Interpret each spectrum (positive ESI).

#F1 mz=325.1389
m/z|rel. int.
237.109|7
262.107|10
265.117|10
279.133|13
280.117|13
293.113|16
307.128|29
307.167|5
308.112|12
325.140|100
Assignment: Likely formula C15H20N2O6 ([M+H]+, ion C15H21N2O6+). It comes off at 2.8 min.
Peak assignments: 262.107: C14H16NO4+ loss of CH5NO2 | 265.117: C13H17N2O4+ loss of C2H4O2 | 279.133: C14H19N2O4+ loss of CH2O2 | 280.117: C14H18NO5+ loss of CH3NO | 293.113: C14H17N2O5+ loss of CH4O | 307.128: C15H19N2O5+ loss of H2O | 308.112: C15H18NO6+ loss of NH3 | 325.140: C15H21N2O6+ precursor

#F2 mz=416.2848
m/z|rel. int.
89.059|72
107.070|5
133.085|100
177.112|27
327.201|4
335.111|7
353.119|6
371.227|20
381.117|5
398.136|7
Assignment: Likely formula C18H38O9 ([M+NH4]+, ion C18H42NO9+). It comes off at 3.2 min.
Peak assignments: 89.059: C4H9O2+ | 107.070: C4H11O3+ | 133.085: C6H13O3+ | 177.112: C8H17O4+ | 327.201: C14H31O8+ loss of C4H11NO | 371.227: C16H35O9+ loss of C2H7N

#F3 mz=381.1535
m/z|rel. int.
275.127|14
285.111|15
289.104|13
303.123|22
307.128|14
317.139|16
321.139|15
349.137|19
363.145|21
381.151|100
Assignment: Likely formula C19H24O8 ([M+H]+, ion C19H25O8+). It comes off at 4.8 min.
Peak assignments: 275.127: C16H19O4+ loss of C3H6O4 | 285.111: C17H17O4+ loss of C2H8O4 | 303.123: C17H19O5+ loss of C2H6O3 | 381.151: C19H25O8+ precursor

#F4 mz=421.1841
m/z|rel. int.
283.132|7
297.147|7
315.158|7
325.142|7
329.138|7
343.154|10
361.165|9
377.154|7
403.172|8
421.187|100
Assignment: Likely formula C22H28O8 ([M+H]+, ion C22H29O8+). It comes off at 6.7 min.
Peak assignments: 283.132: C18H19O3+ loss of C4H10O5 | 297.147: C19H21O3+ loss of C3H8O5 | 315.158: C19H23O4+ loss of C3H6O4 | 325.142: C20H21O4+ loss of C2H8O4 | 329.138: C19H21O5+ loss of C3H8O3 | 343.154: C20H23O5+ loss of C2H6O3 | 361.165: C20H25O6+ loss of C2H4O2 | 403.172: C22H27O7+ loss of H2O | 421.187: C22H29O8+ precursor

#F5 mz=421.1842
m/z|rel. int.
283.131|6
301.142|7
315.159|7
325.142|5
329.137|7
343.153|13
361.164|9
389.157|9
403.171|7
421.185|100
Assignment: Likely formula C22H28O8 ([M+H]+, ion C22H29O8+). It comes off at 7.1 min.
Peak assignments: 283.131: C18H19O3+ loss of C4H10O5 | 301.142: C18H21O4+ loss of C4H8O4 | 315.159: C19H23O4+ loss of C3H6O4 | 325.142: C20H21O4+ loss of C2H8O4 | 329.137: C19H21O5+ loss of C3H8O3 | 343.153: C20H23O5+ loss of C2H6O3 | 361.164: C20H25O6+ loss of C2H4O2 | 389.157: C21H25O7+ loss of CH4O | 421.185: C22H29O8+ precursor

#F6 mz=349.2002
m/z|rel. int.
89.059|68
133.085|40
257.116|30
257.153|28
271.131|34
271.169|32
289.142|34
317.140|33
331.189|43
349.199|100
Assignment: Likely formula C20H28O5 ([M+H]+, ion C20H29O5+). It comes off at 7.9 min.
Peak assignments: 257.153: C17H21O2+ loss of C3H8O3 | 271.131: C17H19O3+ loss of C3H10O2 | 271.169: C18H23O2+ loss of C2H6O3 | 289.142: C17H21O4+ loss of C3H8O | 331.189: C20H27O4+ loss of H2O | 349.199: C20H29O5+ precursor

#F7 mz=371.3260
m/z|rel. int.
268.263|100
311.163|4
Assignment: Ion formula C21H43N2O3+; adduct and structure open. It comes off at 8.5 min.
Peak assignments: 268.263: C17H34NO+ loss of C4H9NO2
Possible structures for C21H42N2O3 [M+H]+ (probability): Myristamidopropyl betaine, CCCCCCCCCCCCCC(=O)NCCC[N+](C)(C)CC(=O)[O-] (0.30) | not listed (0.70)

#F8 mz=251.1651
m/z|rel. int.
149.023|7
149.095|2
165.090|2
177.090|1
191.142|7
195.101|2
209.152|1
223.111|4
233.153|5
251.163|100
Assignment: Likely formula C15H22O3 ([M+H]+, ion C15H23O3+). It comes off at 9.1 min.
Peak assignments: 149.095: C10H13O+ loss of C5H10O2 | 165.090: C10H13O2+ loss of C5H10O | 177.090: C11H13O2+ loss of C4H10O | 191.142: C13H19O+ loss of C2H4O2 | 195.101: C11H15O3+ loss of C4H8 | 209.152: C13H21O2+ loss of C2H2O | 233.153: C15H21O2+ loss of H2O | 251.163: C15H23O3+ precursor

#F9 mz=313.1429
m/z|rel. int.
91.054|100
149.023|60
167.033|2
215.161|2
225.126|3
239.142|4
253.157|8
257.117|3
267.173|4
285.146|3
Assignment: Ion formula C19H21O4+; adduct and structure open. Likely class: Benzene and substituted derivatives. It comes off at 9.7 min.
Peak assignments: 91.054: C7H7+ | 149.023: C8H5O3+ loss of C11H16O | 239.142: C17H19O+ loss of C2H2O3

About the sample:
Source given for the study: environmental samples
MS platform: Q Exactive
Study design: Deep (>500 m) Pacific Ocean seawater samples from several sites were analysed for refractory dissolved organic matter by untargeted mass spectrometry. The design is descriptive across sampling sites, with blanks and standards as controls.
Material: deep seawater dissolved organic matter
Setting: Station M, Pacific, deep water (>500 m)
Dataset: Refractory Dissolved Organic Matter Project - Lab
